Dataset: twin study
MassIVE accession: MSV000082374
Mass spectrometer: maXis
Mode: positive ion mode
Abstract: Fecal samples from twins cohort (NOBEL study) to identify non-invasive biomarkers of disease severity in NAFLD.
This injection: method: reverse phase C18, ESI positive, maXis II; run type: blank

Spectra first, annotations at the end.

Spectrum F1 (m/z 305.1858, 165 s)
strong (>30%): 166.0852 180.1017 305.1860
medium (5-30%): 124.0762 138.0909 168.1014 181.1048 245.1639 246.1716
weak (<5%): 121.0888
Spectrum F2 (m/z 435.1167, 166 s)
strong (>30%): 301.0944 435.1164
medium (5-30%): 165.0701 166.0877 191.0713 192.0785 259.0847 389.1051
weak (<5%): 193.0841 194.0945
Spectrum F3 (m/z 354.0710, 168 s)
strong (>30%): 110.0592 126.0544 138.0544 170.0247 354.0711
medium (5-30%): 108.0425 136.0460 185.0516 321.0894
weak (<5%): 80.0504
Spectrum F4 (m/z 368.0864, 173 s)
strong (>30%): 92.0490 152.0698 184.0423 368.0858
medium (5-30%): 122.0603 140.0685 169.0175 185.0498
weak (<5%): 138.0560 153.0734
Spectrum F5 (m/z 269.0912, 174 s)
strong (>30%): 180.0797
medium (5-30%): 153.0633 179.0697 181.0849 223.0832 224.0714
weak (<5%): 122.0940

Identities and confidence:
F1 (305.1858): The ion is C17H25N2O3+.
F2 (435.1167): C21H20N2NaO7+; most likely C21H20N2O7 as [M+Na]+. No structure assigned. Class: Benzazepines. This ion alone may not settle the call. Estimated probability 0.92.
F3 (354.0710): Tentative: 4'-O-Demethyl pantoprazole sulfide (C15H13F2N3O3S, [M+H]+), COc1c(CSc2nc3ccc(OC(F)F)cc3[nH]2)[nH]ccc1=O, or a close isomer.
F4 (368.0864): Tentative: Pantoprazole sulfide (C16H15F2N3O3S, [M+H]+), COc1ccnc(CSc2nc3cc(OC(F)F)ccc3[nH]2)c1OC, or a close isomer.
F5 (269.0912): Unassigned.
